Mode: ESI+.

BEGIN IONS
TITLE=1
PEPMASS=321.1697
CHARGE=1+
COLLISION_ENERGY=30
109.101 90 C8H13+
165.055 148 C9H9O3+
167.070 677 C9H11O3+
191.071 140 C11H11O3+
205.086 554 C12H13O3+
257.154 113 C17H21O2+ (loss of CH2O2 + H2O)
275.164 469 C17H23O3+ (loss of CH2O2)
285.149 372 C18H21O3+ (loss of 2 H2O)
303.159 999 C18H23O4+ (loss of H2O)
321.170 221 C18H25O5+ precursor
END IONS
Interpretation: Composition C18H25O5+; not identified further. RT 14.7 min.

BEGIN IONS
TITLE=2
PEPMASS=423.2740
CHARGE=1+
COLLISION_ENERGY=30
93.070 43 C7H9+
95.086 94 C7H11+
145.101 49 C11H13+
323.237 59 C23H31O+
341.247 120 C23H33O2+ (loss of CH6O4)
351.232 82 C24H31O2+ (loss of H8O4)
369.242 56 C24H33O3+ (loss of 3 H2O)
387.254 62 C24H35O4+ (loss of 2 H2O)
405.264 999 C24H37O5+ (loss of H2O)
423.276 216 C24H39O6+ precursor
END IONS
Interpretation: C24H39O6+; most likely C24H38O6 as [M+H]+. No structure assigned. RT 14.6 min.

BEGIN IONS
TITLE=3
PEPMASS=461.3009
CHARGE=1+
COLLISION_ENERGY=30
69.070 189 C5H9+
84.081 573 C5H10N+
130.086 223 C6H12NO2+
274.144 559 C16H20NO3+
337.176 755 C17H25N2O5+
375.227 244
393.239 999 C21H33N2O5+ (loss of C5H8)
405.239 248 C22H33N2O5+ (loss of C4H8)
443.289 215 C26H39N2O4+ (loss of H2O)
461.301 711 C26H41N2O5+ precursor
END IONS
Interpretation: C26H41N2O5+; most likely C26H40N2O5 as [M+H]+. No structure assigned. RT 14.5 min.

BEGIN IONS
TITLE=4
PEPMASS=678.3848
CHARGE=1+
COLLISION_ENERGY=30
149.096 175 C10H13O+
175.149 88 C13H19+
185.134 58 C14H17+
187.149 69 C14H19+
217.159 51 C15H21O+
421.311 144 C29H41O2+
439.323 284
467.316 143 C30H43O4+
485.327 999 C30H45O5+
643.350 205 C36H51O10+ (loss of H2O + NH3)
END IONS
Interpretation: C36H56NO11+; most likely C36H52O11 as [M+NH4]+. No structure assigned. RT 14.4 min.

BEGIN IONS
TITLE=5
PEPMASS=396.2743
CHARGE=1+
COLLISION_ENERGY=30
91.054 693 C7H7+
93.070 655 C7H9+
95.086 874 C7H11+
105.070 559 C8H9+
117.069 548 C9H9+
119.085 564 C9H11+
131.086 999 C10H11+
143.086 861 C11H11+
145.101 742 C11H13+
169.100 850
END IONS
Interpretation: Composition C22H38NO5+; not identified further. RT 14.7 min.

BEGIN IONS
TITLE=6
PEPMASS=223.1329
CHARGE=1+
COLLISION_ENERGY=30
57.070 205 C4H9+
77.001 29
81.070 34 C6H9+
97.065 55 C6H9O+
149.059 32 C9H9O2+ (loss of C4H10O)
150.102 27
159.117 39 C12H15+ (loss of CH2O2 + H2O)
177.128 133 C12H17O+ (loss of CH2O2)
205.122 66 C13H17O2+ (loss of H2O)
223.133 999 C13H19O3+ precursor
END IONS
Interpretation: C13H19O3+; most likely C13H18O3 as [M+H]+. No structure assigned. RT 14.6 min.

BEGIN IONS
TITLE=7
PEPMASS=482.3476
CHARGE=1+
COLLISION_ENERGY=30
147.117 91 C11H15+
159.117 155 C12H15+
161.133 93 C12H17+
271.205 91
299.237 136
365.283 148
383.294 127 C26H39O2+ (loss of CH9NO4)
393.278 106 C27H37O2+ (loss of H11NO4)
411.290 540 C27H39O3+ (loss of H9NO3)
429.300 999 C27H41O4+ (loss of 2 H2O + NH3)
END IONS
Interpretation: C27H48NO6+; most likely C27H44O6 as [M+NH4]+. No structure assigned. Likely class: Steroids and steroid derivatives. RT 14.7 min.

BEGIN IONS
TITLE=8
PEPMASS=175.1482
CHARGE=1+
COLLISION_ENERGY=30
81.070 120 C6H9+ (loss of C7H10)
91.054 92 C7H7+ (loss of C6H12)
93.070 120 C7H9+ (loss of C6H10)
95.086 98 C7H11+ (loss of C6H8)
105.070 113 C8H9+ (loss of C5H10)
107.085 52 C8H11+ (loss of C5H8)
119.086 234 C9H11+ (loss of C4H8)
133.101 278 C10H13+ (loss of C3H6)
147.117 168 C11H15+ (loss of C2H4)
175.148 999 C13H19+ precursor
END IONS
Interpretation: Composition C13H19+; not identified further. Possibly formed in the source. RT 14.6 min.

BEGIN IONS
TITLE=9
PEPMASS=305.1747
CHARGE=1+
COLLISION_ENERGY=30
151.075 999 C9H11O2+
177.091 423 C11H13O2+
189.091 377 C12H13O2+
191.107 256 C12H15O2+
203.107 102 C13H15O2+
259.133 83 C16H19O3+ (loss of C2H6O)
259.169 188 C17H23O2+ (loss of CH2O2)
269.154 261 C18H21O2+ (loss of 2 H2O)
287.164 414 C18H23O3+ (loss of H2O)
305.175 420 C18H25O4+ precursor
END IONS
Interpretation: Composition C18H25O4+; not identified further. Likely class: Benzopyrans. RT 14.3 min.

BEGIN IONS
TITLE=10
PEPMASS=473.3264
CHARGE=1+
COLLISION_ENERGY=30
149.096 501 C10H13O+
185.133 477 C14H17+
187.148 395 C14H19+
217.159 410 C15H21O+
391.300 411 C28H39O+ (loss of CH6O4)
409.310 787 C28H41O2+ (loss of CH2O2 + H2O)
427.321 999 C28H43O3+ (loss of CH2O2)
437.305 404 C29H41O3+ (loss of 2 H2O)
455.316 618 C29H43O4+ (loss of H2O)
473.326 905 C29H45O5+ precursor
END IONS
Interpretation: Composition C29H45O5+; not identified further. RT 14.5 min.

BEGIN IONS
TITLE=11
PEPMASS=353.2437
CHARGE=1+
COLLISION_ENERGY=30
84.081 816 C5H10N+
126.091 281 C7H12NO+
182.154 277 C11H20NO+
247.217 28
265.228 281 C16H29N2O+ (loss of C3H4O3)
307.238 427 C18H31N2O2+ (loss of CH2O2)
307.277 32
311.232 100
335.234 232 C19H31N2O3+ (loss of H2O)
353.244 999 C19H33N2O4+ precursor
END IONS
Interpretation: Best ion formula, uncertain: C19H33N2O4+. RT 14.3 min.

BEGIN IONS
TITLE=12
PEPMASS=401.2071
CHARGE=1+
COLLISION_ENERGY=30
67.901 87
84.081 143 C5H10N+
119.049 466 C8H7O+
210.128 454 C15H16N+
273.161 156
315.171 999 C18H23N2O3+ (loss of C4H6O2)
346.827 86
383.194 207
END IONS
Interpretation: Best ion formula, uncertain: C22H29N2O5+. RT 14.3 min.

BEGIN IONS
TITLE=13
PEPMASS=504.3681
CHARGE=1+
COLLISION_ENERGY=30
135.117 69 C10H15+
149.096 115 C10H13O+
187.148 106 C14H19+
201.164 79 C15H21+
217.159 72 C15H21O+
423.326 82 C29H43O2+ (loss of CH7NO3)
441.337 274 C29H45O3+ (loss of CH5NO2)
451.322 69 C30H43O3+ (loss of 2 H2O + NH3)
469.329 81
487.342 999 C30H47O5+ (loss of NH3)
END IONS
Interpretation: C30H50NO5+; most likely C30H46O5 as [M+NH4]+. No structure assigned. RT 14.4 min.

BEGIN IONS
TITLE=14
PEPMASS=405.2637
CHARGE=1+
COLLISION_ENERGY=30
81.070 54 C6H9+
95.086 74 C7H11+
105.070 56 C8H9+
145.101 65 C11H13+
341.248 162 C23H33O2+ (loss of CH2O2 + H2O)
351.233 84 C24H31O2+ (loss of 3 H2O)
359.259 53 C23H35O3+ (loss of CH2O2)
369.244 133 C24H33O3+ (loss of 2 H2O)
387.253 139 C24H35O4+ (loss of H2O)
405.264 999 C24H37O5+ precursor
END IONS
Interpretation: Composition C24H37O5+; not identified further. Another ion of the same compound would help confirm this. RT 14.6 min.

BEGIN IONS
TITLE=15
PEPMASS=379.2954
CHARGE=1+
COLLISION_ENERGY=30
67.054 56 C5H7+
72.081 185 C4H10N+
81.070 54 C6H9+
175.076 55 C11H11O2+
245.190 58 C17H25O+
273.185 53
290.211 42 C18H28NO2+ (loss of C4H11NO)
344.259 197 C22H34NO2+ (loss of H2O + NH3)
361.285 999 C22H37N2O2+ (loss of H2O)
379.296 514 C22H39N2O3+ precursor
END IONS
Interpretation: C22H39N2O3+; most likely C22H38N2O3 as [M+H]+. No structure assigned. RT 14.2 min.

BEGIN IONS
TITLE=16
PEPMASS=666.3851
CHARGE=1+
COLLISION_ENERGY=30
177.164 448 C13H21+
187.147 536 C14H19+
193.160 503 C13H21O+
301.794 337
346.750 330
419.296 408
437.304 999 C29H41O3+
455.310 784
472.692 383
473.326 400 C29H45O5+
END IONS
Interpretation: Composition C35H56NO11+; not identified further. RT 14.2 min.

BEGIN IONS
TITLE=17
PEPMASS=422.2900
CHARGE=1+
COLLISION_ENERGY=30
66.981 254
164.157 239
333.222 296 C24H29O+ (loss of H11NO4)
351.232 260 C24H31O2+ (loss of H9NO3)
369.245 691
387.254 810 C24H35O4+ (loss of H2O + NH3)
422.290 999 C24H40NO5+ precursor
END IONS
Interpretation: C24H40NO5+; most likely C24H36O5 as [M+NH4]+. No structure assigned. Likely class: Steroids and steroid derivatives. RT 14.6 min.
Possible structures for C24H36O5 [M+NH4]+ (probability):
- 3a-7,12-diketo-cholanic-acid, CC(CCC(=O)O)C1CCC2C3C(=O)CC4CC(O)CCC4(C)C3CC(=O)C12C, p=0.19
- 3alpha,12alpha-Dihydroxy-6-oxo-5beta-chol-7-en-24-oic Acid, CC(CCC(=O)O)C1CCC2C3=CC(=O)C4CC(O)CCC4(C)C3CC(O)C21C, p=0.07
- 6,7-diketolithocholic acid, CC(CCC(=O)O)C1CCC2C3C(=O)C(=O)C4CC(O)CCC4(C)C3CCC12C, p=0.04
- 2beta,3beta-Dihydroxy-6-oxo-5alpha-chol-7-en-24-oic acid, CC(CCC(=O)O)C1CCC2C3=CC(=O)C4CC(O)C(O)CC4(C)C3CCC21C, p=0.03
- other, p=0.67

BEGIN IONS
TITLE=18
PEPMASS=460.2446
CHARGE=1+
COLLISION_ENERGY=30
70.065 184 C4H8N+
116.071 999 C5H10NO2+
120.081 947 C8H10N+
170.117 61 C9H16NO2+
211.204 33
211.224 39
263.138 56 C14H19N2O3+
312.139 33
313.161 32
345.185 50
END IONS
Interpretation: C24H34N3O6+; most likely C24H33N3O6 as [M+H]+. No structure assigned. Likely class: Carboxylic acids and derivatives. RT 14.5 min.

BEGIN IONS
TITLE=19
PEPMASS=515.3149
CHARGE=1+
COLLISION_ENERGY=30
126.022 220 C2H8NO3S+
208.064 67 C7H14NO4S+
213.163 43 C16H21+
227.179 46 C17H23+
241.195 43 C18H25+
319.241 53 C16H35N2O2S+
337.253 159
462.267 999 C26H40NO4S+ (loss of 2 H2O + NH3)
480.278 272 C26H42NO5S+ (loss of H2O + NH3)
498.291 52
END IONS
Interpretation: Best ion formula, uncertain: C26H47N2O6S+. Likely class: Steroids and steroid derivatives. RT 14.3 min.

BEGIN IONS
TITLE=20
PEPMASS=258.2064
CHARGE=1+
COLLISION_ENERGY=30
81.070 43 C6H9+
95.086 84 C7H11+
121.101 47 C9H13+
135.117 39
177.163 42
194.190 94 C13H24N+ (loss of CH2O2 + H2O)
209.223 117
222.187 68
240.168 66
240.196 999 C14H26NO2+ (loss of H2O)
END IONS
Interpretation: C14H28NO3+; most likely C14H27NO3 as [M+H]+. No structure assigned. Likely class: Fatty Acyls. RT 14.4 min.
Possible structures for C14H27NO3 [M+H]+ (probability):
- 14-amino-14-oxotetradecanoic acid, NC(=O)CCCCCCCCCCCCC(=O)O (in silico), p=0.12
- 14-amino-7-oxotetradecanoic acid, NCCCCCCCC(=O)CCCCCC(=O)O, p=0.06
- other, p=0.82

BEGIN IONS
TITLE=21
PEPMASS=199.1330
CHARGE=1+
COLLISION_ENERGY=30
57.070 176 C4H9+
74.096 267
81.070 155 C6H9+
111.044 999 C6H7O2+ (loss of C5H12O)
125.060 219 C7H9O2+ (loss of C4H10O)
135.081 156 C9H11O+ (loss of C2H8O2)
135.117 302 C10H15+ (loss of CH2O2 + H2O)
145.101 201 C11H13+ (loss of 3 H2O)
163.112 353 C11H15O+ (loss of 2 H2O)
181.122 821 C11H17O2+ (loss of H2O)
END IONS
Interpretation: Composition C11H19O3+; not identified further. RT 14.5 min.

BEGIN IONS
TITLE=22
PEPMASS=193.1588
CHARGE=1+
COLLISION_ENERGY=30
67.054 139 C5H7+
81.071 201 C6H9+
93.070 143 C7H9+
95.086 300 C7H11+ (loss of C6H10O)
107.967 326
109.101 166 C8H13+ (loss of C5H8O)
119.086 188 C9H11+ (loss of C4H10O)
133.101 216 C10H13+ (loss of C3H8O)
175.148 690 C13H19+ (loss of H2O)
193.159 999 C13H21O+ precursor
END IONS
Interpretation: Composition C13H21O+; not identified further. RT 14.6 min.

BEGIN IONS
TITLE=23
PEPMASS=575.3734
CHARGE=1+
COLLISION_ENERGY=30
103.002 67
126.022 125 C2H8NO3S+
145.101 76 C11H13+
159.118 82 C12H15+
253.194 140
379.299 163
396.145 75
408.222 78
504.314 613 C29H46NO4S+ (loss of H9NO3)
522.326 999 C29H48NO5S+ (loss of 2 H2O + NH3)
END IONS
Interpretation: C29H55N2O7S+; most likely C29H51NO7S as [M+NH4]+. No structure assigned. Likely class: Steroids and steroid derivatives. RT 14.6 min.
Possible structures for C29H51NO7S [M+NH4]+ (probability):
- CC(CCCC(C)C1CCC2C3C(O)CC4CC(O)CCC4(C)C3CC(O)C12C)C(=O)NCCS(=O)(=O)O, p=0.48
- CC(CCCC(C)C1CCC2C3C(O)CC4CC(O)CC(O)C4(C)C3CCC12C)C(=O)NCCS(=O)(=O)O, p=0.04
- other, p=0.48

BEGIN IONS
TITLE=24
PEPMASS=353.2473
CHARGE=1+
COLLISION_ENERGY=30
143.086 83 C11H11+
225.164 80 C17H21+
235.148 190 C18H19+
245.153 103 C16H21O2+
253.159 161 C18H21O+
271.169 330 C18H23O2+ (loss of C6H10)
297.185 125 C20H25O2+ (loss of C4H8)
317.227 145 C24H29+ (loss of 2 H2O)
335.237 273 C24H31O+ (loss of H2O)
353.248 999 C24H33O2+ precursor
END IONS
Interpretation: Composition C24H33O2+; not identified further. Likely class: Steroids and steroid derivatives. RT 14.2 min.

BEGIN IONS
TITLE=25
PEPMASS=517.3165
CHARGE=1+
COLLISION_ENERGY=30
121.101 292 C9H13+
175.149 430 C13H19+
233.154 341 C15H21O2+
384.300 343
425.305 454 C28H41O3+ (loss of C2H4O4)
435.289 552 C29H39O3+ (loss of CH6O4)
453.300 999 C29H41O4+ (loss of CH2O2 + H2O)
471.310 917 C29H43O5+ (loss of CH2O2)
481.301 374
517.319 425 C30H45O7+ precursor
END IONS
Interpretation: C30H45O7+; most likely C30H44O7 as [M+H]+. No structure assigned. RT 14.7 min.
Possible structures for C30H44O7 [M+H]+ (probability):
- C=C(C)C1CCC2(C(=O)O)CCC3(C(=O)O)C(CCC4C5(C)C(C(=O)O)C(O)C(C)(C)C5CCC43C)C12, p=0.16
- CC1(C(=O)O)CCC2(C)CCC3(C)C(=CC(=O)C4C(C)(CC(=O)O)C(C(C)(C)C(=O)O)CCC43C)C2C1, p=0.14
- CC1(C)CCC2(C(=O)O)CCC3(C)C(=CCC4C5(C)CC(=O)OCC(C)(C(=O)O)C5CCC43C)C2C1O, p=0.03
- other, p=0.67

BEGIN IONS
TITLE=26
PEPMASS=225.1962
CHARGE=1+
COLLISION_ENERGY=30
55.054 8
61.040 27
83.086 38 C6H11+ from *C1CCCCC1
95.086 9
100.112 233 C6H14N+ from *NC1CCCCC1
143.118 51 C7H15N2O+ from *NC(=O)NC1CCCCC1
209.011 22
225.196 999 C13H25N2O+ precursor
END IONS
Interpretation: C13H24N2O, seen as [M+H]+; assigned to Dicyclohexylurea, O=C(NC1CCCCC1)NC1CCCCC1. Likely class: Organic carbonic acids and derivatives. RT 14.7 min.
Possible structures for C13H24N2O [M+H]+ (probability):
- Dicyclohexylurea, O=C(NC1CCCCC1)NC1CCCCC1, p=0.97
- other, p=0.03

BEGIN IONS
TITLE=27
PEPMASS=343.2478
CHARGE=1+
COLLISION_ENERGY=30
67.054 527 C5H7+
81.070 793 C6H9+
93.070 240 C7H9+
95.086 999 C7H11+
109.101 384 C8H13+
121.101 289 C9H13+
123.117 230 C9H15+
135.117 364 C10H15+
261.221 398 C18H29O+ (loss of CH6O4)
279.232 639 C18H31O2+ (loss of CH2O2 + H2O)
END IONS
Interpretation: C19H35O5+; most likely C19H34O5 as [M+H]+. No structure assigned. RT 14.4 min.
Possible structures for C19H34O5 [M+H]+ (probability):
- 2,2,14,14-tetramethyl-8-oxopentadecanedioic acid, CC(C)(CCCCCC(=O)CCCCCC(C)(C)C(=O)O)C(=O)O, p=0.14
- 10-oxononadecanedioic acid, O=C(O)CCCCCCCCC(=O)CCCCCCCCC(=O)O (in silico), p=0.09
- other, p=0.77

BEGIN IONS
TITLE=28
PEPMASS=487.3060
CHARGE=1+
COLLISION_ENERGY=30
107.086 429 C8H11+
133.101 358 C10H13+
161.132 326 C12H17+
173.133 449 C13H17+
187.149 441 C14H19+
199.147 316 C15H19+
405.278 393 C28H37O2+ (loss of CH6O4)
423.289 450 C28H39O3+ (loss of CH2O2 + H2O)
469.297 999 C29H41O5+ (loss of H2O)
487.307 929 C29H43O6+ precursor
END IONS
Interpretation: Composition C29H43O6+; not identified further. RT 14.3 min.

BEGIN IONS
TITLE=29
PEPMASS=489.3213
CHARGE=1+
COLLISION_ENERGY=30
111.080 179 C7H11O+
119.086 211 C9H11+
173.133 267 C13H17+
187.149 217 C14H19+
191.144 263 C13H19O+
397.311 188 C27H41O2+ (loss of C2H4O4)
407.295 466 C28H39O2+ (loss of CH6O4)
425.306 999 C28H41O3+ (loss of CH2O2 + H2O)
443.317 225 C28H43O4+ (loss of CH2O2)
489.319 428 C29H45O6+ precursor
END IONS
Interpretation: Composition C29H45O6+; not identified further. RT 14.6 min.
Possible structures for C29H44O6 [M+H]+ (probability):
- CC1(C)CCC2(C(=O)O)CCC3=C(CCC4C3(C)CCC3C4(C)CC(O)C(O)C3(C)C(=O)O)C2C1, p=0.44
- CC1CCC2(C(=O)O)CCC3(C)C(=CCC4C5CCC(O)C(C)(C(=O)O)C5CCC43C)C2C1(C)O, p=0.05
- other, p=0.51

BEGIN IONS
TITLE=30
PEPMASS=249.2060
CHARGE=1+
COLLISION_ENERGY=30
57.070 132 C4H9+
59.049 999 C3H7O+
115.112 63 C7H15O+
161.060 40
173.154 50 C10H21O2+ (loss of C3H8O2)
END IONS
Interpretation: Composition C13H29O4+; not identified further. Likely class: Organooxygen compounds. RT 14.6 min.

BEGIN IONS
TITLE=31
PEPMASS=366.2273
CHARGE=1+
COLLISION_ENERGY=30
50.980 76
54.900 72
123.879 89
167.071 329 C9H11O3+
205.086 294 C12H13O3+
241.727 86
275.165 320 C17H23O3+ (loss of C3H9NO2)
285.148 250 C18H21O3+ (loss of C2H11NO2)
303.159 999 C18H23O4+ (loss of C2H9NO)
321.170 715 C18H25O5+ (loss of C2H7N)
END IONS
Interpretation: Best ion formula, uncertain: C20H32NO5+. RT 14.7 min.

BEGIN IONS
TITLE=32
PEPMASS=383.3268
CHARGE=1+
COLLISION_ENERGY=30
70.065 52 C4H8N+
72.081 208 C4H10N+
81.070 33
95.086 30
348.290 229 C22H38NO2+ (loss of H2O + NH3)
365.316 999 C22H41N2O2+ (loss of H2O)
383.328 31 C22H43N2O3+ precursor
END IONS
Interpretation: C22H43N2O3+; most likely C22H42N2O3 as [M+H]+. No structure assigned. RT 14.3 min.

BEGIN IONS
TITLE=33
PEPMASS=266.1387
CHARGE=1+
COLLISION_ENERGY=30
159.080 97 C11H11O+
159.117 576 C12H15+
161.060 999 C10H9O2+
185.097 138 C13H13O+ (loss of CH7NO3)
203.107 584 C13H15O2+ (loss of CH5NO2)
249.111 291
END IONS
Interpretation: C14H20NO4+; most likely C14H16O4 as [M+NH4]+. No structure assigned. RT 14.3 min.

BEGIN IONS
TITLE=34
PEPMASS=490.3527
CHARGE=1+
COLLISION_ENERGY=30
149.096 104 C10H13O+
185.132 87 C14H17+
199.148 79 C15H19+
217.159 92 C15H21O+
391.301 82 C28H39O+ (loss of CH9NO4)
409.310 215 C28H41O2+ (loss of CH7NO3)
427.320 222 C28H43O3+ (loss of CH5NO2)
437.304 103
455.316 140 C29H43O4+ (loss of H2O + NH3)
473.327 999 C29H45O5+ (loss of NH3)
END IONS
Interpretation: C29H48NO5+; most likely C29H44O5 as [M+NH4]+. No structure assigned. RT 14.5 min.

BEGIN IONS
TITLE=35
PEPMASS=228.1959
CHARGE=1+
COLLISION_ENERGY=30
67.054 310 C5H7+
81.070 454 C6H9+
83.086 477 C6H11+
95.086 999 C7H11+
97.101 316 C7H13+
109.101 657 C8H13+
175.148 901 C13H19+ (loss of 2 H2O + NH3)
193.159 593 C13H21O+ (loss of H2O + NH3)
211.169 273 C13H23O2+ (loss of NH3)
228.196 462 C13H26NO2+ precursor
END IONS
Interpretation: Composition C13H26NO2+; not identified further. Likely class: Fatty Acyls. RT 14.6 min.

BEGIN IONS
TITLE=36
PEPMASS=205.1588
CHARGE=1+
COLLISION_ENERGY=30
71.049 96 C4H7O+
87.045 231
95.086 69 C7H11+
105.070 90 C8H9+
107.086 63 C8H11+ (loss of C6H10O)
113.096 125 C7H13O+ (loss of C7H8)
145.101 106 C11H13+ (loss of C3H8O)
147.116 167 C11H15+ (loss of C3H6O)
187.148 252 C14H19+ (loss of H2O)
205.159 999 C14H21O+ precursor
END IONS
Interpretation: Composition C14H21O+; not identified further. RT 14.4 min.

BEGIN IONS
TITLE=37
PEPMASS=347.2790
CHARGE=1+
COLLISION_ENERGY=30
67.054 293 C5H7+
81.071 343 C6H9+
95.086 377 C7H11+
109.101 265 C8H13+
121.101 139 C9H13+
123.117 149 C9H15+
137.133 130 C10H17+
261.221 179 C18H29O+ (loss of CH10O4)
279.232 999 C18H31O2+ (loss of CH8O3)
297.243 456 C18H33O3+ (loss of CH6O2)
END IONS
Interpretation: C19H39O5+; most likely C19H38O5 as [M+H]+. No structure assigned. Likely class: Fatty Acyls. RT 14.7 min.
Possible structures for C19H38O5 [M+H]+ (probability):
- 9,18-dihydroxy-10-methoxyoctadecanoic acid, COC(CCCCCCCCO)C(O)CCCCCCCC(=O)O, p=0.05
- 10,18-dihydroxy-9-methoxyoctadecanoic acid, COC(CCCCCCCC(=O)O)C(O)CCCCCCCCO, p=0.05
- methyl 9,10,18-trihydroxyoctadecanoate, COC(=O)CCCCCCCC(O)C(O)CCCCCCCCO, p=0.03
- other, p=0.87

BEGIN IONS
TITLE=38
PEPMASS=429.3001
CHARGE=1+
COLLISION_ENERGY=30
81.070 141 C6H9+
145.101 151 C11H13+
159.117 307 C12H15+
161.132 214 C12H17+
211.148 148 C16H19+
253.194 201
281.226 274 C21H29+
299.238 172 C21H31O+
393.279 256 C27H37O2+ (loss of 2 H2O)
411.290 999 C27H39O3+ (loss of H2O)
END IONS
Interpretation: Composition C27H41O4+; not identified further. RT 14.7 min.

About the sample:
Instrument: Thermo Q Exactive Orbitrap
Preparation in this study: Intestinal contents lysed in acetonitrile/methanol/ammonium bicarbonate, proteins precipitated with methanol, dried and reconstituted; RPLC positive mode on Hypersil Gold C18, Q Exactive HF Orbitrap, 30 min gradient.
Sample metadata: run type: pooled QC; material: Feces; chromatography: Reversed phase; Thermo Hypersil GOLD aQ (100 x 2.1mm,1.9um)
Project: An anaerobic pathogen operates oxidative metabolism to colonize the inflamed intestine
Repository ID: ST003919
